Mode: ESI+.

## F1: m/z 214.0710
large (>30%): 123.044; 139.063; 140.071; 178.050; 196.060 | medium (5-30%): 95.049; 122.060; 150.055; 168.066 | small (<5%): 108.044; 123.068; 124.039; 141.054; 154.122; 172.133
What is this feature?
Assigned ions: 196.060 C9H10NO4+, 178.050 C9H8NO3+, 140.071 C7H10NO2+, 123.044 C7H7O2+. Likely formula C9H11NO5 ([M+H]+, ion C9H12NO5+). Retention time: 1.6 min.

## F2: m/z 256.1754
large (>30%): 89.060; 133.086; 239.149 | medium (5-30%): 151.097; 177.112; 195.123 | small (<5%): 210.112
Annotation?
Main product ions: 133.086 C6H13O3+, 89.060 C4H9O2+. Best structure, with high confidence: pentaethylene glycol, OCCOCCOCCOCCOCCO (C10H22O6, [M+NH4]+). Class: Organooxygen compounds. Retention time: 1.1 min.
Ranked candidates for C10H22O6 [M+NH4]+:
pentaethylene glycol, OCCOCCOCCOCCOCCO 0.91
not listed 0.09

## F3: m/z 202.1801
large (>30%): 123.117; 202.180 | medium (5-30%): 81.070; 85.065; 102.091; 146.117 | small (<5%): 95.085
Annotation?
Fragment formulas: 146.117 C7H16NO2+, 123.117 C9H15+, 102.091 C5H12NO+, 85.065 C5H9O+, 81.070 C6H9+. Level 3: C11H23NO2 | [M+H]+ | 4-Hydroxy-1-(2-hydroxyethyl)-2,2,6,6-tetramethylpiperidine or isomer | CC1(C)CC(O)CC(C)(C)N1CCO. Retention time: 1.7 min.

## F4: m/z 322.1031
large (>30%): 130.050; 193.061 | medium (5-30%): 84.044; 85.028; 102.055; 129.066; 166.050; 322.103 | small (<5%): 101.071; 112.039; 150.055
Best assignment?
Peaks explained: 193.061 C9H9N2O3+, 130.050 C5H8NO3+, 129.066 C5H9N2O2+, 102.055 C4H8NO2+, 85.028 C4H5O2+, 84.044 C4H6NO+. Ion formula C14H16N3O6+; adduct and structure open. Class: Carboxylic acids and derivatives. Retention time: 1.4 min.

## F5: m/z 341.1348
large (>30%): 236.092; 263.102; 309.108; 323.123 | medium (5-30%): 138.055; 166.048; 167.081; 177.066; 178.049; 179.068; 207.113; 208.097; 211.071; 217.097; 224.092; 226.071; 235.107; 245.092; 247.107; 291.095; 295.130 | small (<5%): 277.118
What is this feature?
Peaks explained: 323.123 C15H19N2O6+, 309.108 C14H17N2O6+, 263.102 C13H15N2O4+. Likely formula C15H20N2O7 ([M+H]+, ion C15H21N2O7+). Retention time: 1.3 min.

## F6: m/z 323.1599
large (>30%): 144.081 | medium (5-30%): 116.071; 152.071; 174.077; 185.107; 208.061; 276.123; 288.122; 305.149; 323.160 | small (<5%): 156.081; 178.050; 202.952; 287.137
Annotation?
Assigned ions: 305.149 C16H21N2O4+, 288.122 C16H18NO4+, 185.107 C12H13N2+, 144.081 C10H10N+. Likely formula C16H22N2O5 ([M+H]+, ion C16H23N2O5+). Retention time: 1.2 min.
Ranked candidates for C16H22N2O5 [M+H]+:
OCC1OC(O)C(NCCc2c[nH]c3ccccc23)C(O)C1O (in silico) 0.07
NCCc1cn(C2OC(CO)C(O)C(O)C2O)c2ccccc12 0.06
OCC1OC(NCCc2c[nH]c3ccccc23)C(O)C(O)C1O (in silico) 0.03
not listed 0.84

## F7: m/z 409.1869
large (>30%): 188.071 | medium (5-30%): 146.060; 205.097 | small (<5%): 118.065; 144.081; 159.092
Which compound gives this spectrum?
Peaks explained: 205.097 C11H13N2O2+, 188.071 C11H10NO2+. Ion formula C22H25N4O4+; adduct and structure open. Class: Indoles and derivatives. Retention time: 1.1 min.
Ranked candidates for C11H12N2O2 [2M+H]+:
Tryptophan, NC(Cc1c[nH]c2ccccc12)C(=O)O 0.30
not listed 0.70

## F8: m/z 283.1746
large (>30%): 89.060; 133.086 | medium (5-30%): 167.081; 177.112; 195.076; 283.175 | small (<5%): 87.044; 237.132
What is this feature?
Peaks explained: 177.112 C8H17O4+, 133.086 C6H13O3+, 89.060 C4H9O2+, 87.044 C4H7O2+. Putatively Hexaethylene glycol (C12H26O7, [M+H]+): OCCOCCOCCOCCOCCOCCO. Class: Organic oxygen compounds / Organooxygen compounds. Retention time: 1.6 min.

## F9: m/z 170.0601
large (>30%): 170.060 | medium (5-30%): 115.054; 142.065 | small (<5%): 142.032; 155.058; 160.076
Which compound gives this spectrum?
Fragment formulas: 142.065 C10H8N+, 115.054 C9H7+. Ion formula C11H8NO+; adduct and structure open. May be an in-source fragment. Retention time: 1.1 min.

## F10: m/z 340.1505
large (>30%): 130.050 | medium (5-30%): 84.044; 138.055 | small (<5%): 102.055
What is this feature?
Main product ions: 138.055 C7H8NO2+, 130.050 C5H8NO3+, 102.055 C4H8NO2+, 84.044 C4H6NO+. Ion formula C15H22N3O6+; adduct and structure open. Class: Carboxylic acids and derivatives. Retention time: 1.2 min.

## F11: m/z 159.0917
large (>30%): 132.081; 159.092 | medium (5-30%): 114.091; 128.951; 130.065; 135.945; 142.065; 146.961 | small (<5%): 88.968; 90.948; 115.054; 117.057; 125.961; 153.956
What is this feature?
Peaks explained: 142.065 C10H8N+, 132.081 C9H10N+, 130.065 C9H8N+, 115.054 C9H7+. Ion formula C10H11N2+; adduct and structure open. Retention time: 1.1 min.

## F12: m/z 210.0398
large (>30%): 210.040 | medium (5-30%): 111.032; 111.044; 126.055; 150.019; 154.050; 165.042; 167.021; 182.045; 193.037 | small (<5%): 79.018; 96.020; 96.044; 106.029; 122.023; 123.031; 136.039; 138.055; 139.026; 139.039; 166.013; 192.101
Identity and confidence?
Peaks explained: 182.045 C8H8NO4+, 126.055 C6H8NO2+, 111.044 C6H7O2+. Ion formula C9H8NO5+; adduct and structure open. Retention time: 1.6 min.

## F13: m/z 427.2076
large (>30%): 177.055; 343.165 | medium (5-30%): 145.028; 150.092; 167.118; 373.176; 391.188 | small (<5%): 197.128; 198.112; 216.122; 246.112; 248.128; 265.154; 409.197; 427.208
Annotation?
Likely formula C20H30N2O8 ([M+H]+, ion C20H31N2O8+). Retention time: 1.7 min.
Ranked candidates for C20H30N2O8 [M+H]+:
COc1cc(C=CC(=O)NCCCCNCC(=O)C(O)C(O)C(O)CO)ccc1O (in silico) 0.22
not listed 0.78

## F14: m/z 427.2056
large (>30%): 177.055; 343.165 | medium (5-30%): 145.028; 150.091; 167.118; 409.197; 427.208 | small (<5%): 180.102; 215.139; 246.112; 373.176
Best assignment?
Likely formula C20H30N2O8 ([M+H]+, ion C20H31N2O8+). Retention time: 1.2 min.
Ranked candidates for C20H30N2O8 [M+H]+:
COc1cc(C=CC(=O)NCCCCNCC(=O)C(O)C(O)C(O)CO)ccc1O (in silico) 0.22
not listed 0.78

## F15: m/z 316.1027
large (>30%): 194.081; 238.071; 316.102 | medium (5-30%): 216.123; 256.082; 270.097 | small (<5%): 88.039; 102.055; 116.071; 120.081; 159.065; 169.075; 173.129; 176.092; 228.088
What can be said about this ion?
Fragments: 238.071 C11H12NO5+, 194.081 C10H12NO3+. Ion formula probably C13H18NO8+. Retention time: 1.7 min.

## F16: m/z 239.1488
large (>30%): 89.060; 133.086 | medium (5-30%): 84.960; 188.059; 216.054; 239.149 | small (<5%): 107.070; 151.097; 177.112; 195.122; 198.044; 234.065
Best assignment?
Main product ions: 133.086 C6H13O3+, 89.060 C4H9O2+. Ion formula C10H23O6+; adduct and structure open. Class: Organooxygen compounds. May be an in-source fragment. Retention time: 1.1 min.

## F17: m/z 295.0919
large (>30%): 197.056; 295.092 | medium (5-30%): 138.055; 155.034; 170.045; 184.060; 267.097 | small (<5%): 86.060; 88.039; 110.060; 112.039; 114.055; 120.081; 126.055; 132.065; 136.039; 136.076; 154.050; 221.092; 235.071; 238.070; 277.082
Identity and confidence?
Fragment formulas: 197.056 C8H9N2O4+, 184.060 C8H10NO4+, 170.045 C7H8NO4+. Ion formula C13H15N2O6+; adduct and structure open. Retention time: 1.5 min.

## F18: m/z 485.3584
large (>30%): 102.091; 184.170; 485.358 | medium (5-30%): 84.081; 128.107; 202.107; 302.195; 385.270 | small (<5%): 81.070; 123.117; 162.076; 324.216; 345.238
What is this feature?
Fragment formulas: 184.170 C11H22NO+, 102.091 C5H12NO+. Likely formula C26H48N2O6 ([M+H]+, ion C26H49N2O6+). Class: Piperidines. Retention time: 1.3 min.
Ranked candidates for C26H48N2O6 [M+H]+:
CC1(C)CC(OC(=O)CCC(=O)OC2CC(C)(C)N(CCO)C(C)(C)C2)CC(C)(C)N1CCO 0.49
CCON1C(C)(C)CC(OC(=O)CCC(=O)OC2CC(C)(C)N(OCC)C(C)(C)C2)CC1(C)C 0.05
not listed 0.46

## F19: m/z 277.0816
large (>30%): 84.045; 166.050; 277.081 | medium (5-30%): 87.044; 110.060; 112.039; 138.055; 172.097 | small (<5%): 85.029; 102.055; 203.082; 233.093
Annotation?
Ion formula probably C13H13N2O5+. This ion alone may not settle the call. Retention time: 1.7 min.

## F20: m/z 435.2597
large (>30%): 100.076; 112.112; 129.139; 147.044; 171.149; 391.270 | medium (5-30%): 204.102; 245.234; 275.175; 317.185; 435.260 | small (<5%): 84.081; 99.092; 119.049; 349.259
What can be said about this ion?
Assigned ions: 391.270 C21H35N4O3+, 147.044 C9H7O2+. Likely formula C22H34N4O5 ([M+H]+, ion C22H35N4O5+). Class: Cinnamic acids and derivatives. Retention time: 1.4 min.
Ranked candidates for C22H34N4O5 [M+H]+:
NCCCN(CCCCNCCCNC(=O)CC(=O)O)C(=O)C=Cc1ccc(O)cc1 (in silico) 0.09
O=C(O)CC(=O)NCCCNCCCCNCCCNC(=O)C=Cc1ccc(O)cc1 (in silico) 0.05
not listed 0.86

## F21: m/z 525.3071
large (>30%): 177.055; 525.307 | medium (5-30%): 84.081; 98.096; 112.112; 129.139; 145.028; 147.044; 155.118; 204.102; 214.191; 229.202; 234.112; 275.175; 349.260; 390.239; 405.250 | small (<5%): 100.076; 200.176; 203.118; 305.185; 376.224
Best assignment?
Main product ions: 275.175 C16H23N2O2+, 204.102 C12H14NO2+, 177.055 C10H9O3+, 129.139 C7H17N2+. Likely formula C29H40N4O5 ([M+H]+, ion C29H41N4O5+). Retention time: 1.8 min.
Ranked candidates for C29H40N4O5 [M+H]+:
COc1cc(C=CC(=O)N(CCCNCCCCNCCCN)C(=O)C=Cc2ccc(O)cc2)ccc1O 0.16
COc1cc(C=CC(=O)N2CCCCNCCCNC(c3ccc(O)cc3)CC(=O)NCCC2)ccc1O (in silico) 0.09
not listed 0.75

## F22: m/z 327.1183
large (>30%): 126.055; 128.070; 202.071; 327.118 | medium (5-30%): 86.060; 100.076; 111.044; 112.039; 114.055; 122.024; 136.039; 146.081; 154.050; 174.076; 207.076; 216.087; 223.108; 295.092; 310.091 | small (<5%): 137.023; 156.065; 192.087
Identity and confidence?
Fragments: 202.071 C8H12NO5+, 128.070 C6H10NO2+, 126.055 C6H8NO2+. Best formula C14H18N2O7 as [M+H]+; not identified further. Retention time: 1.2 min.

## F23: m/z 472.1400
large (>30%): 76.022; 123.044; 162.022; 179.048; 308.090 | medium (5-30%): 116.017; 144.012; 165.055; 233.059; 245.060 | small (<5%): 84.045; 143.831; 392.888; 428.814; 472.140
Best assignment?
Assigned ions: 162.022 C5H8NO3S+, 76.022 C2H6NS+. Likely formula C19H25N3O9S ([M+H]+, ion C19H26N3O9S+). Class: Carboxylic acids and derivatives. Retention time: 1.2 min.

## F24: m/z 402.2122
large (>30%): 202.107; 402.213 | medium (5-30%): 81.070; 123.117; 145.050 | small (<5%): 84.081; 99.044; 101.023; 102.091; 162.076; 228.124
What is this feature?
Assigned ions: 202.107 C9H16NO4+, 123.117 C9H15+. Likely formula C19H31NO8 ([M+H]+, ion C19H32NO8+). Class: Carboxylic acids and derivatives. Retention time: 1.8 min.
Ranked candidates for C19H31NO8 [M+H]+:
CC1(C)CC(OC(=O)CCC(=O)O)CC(C)(C)N1CCOC(=O)CCC(=O)O (in silico) 0.22
not listed 0.78

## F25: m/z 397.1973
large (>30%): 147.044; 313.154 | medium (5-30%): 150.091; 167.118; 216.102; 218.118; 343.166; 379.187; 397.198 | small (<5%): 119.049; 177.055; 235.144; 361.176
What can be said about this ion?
Assigned ions: 313.154 C18H21N2O3+, 216.102 C13H14NO2+, 167.118 C9H15N2O+, 147.044 C9H7O2+. Likely formula C19H28N2O7 ([M+H]+, ion C19H29N2O7+). Class: Cinnamic acids and derivatives. Retention time: 1.4 min.
Ranked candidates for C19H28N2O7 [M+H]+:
O=C(C=Cc1ccc(O)cc1)NCCCCNCC(=O)C(O)C(O)C(O)CO (in silico) 0.22
not listed 0.78

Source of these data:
Organism: Zea mays
Mass spectrometer: Q-Exactive
Preparation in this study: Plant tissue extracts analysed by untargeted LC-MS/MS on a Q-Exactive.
Time: time point T4
Material: root
Treatment: uninoculated control
Project: Corn Time Laps II
Keywords: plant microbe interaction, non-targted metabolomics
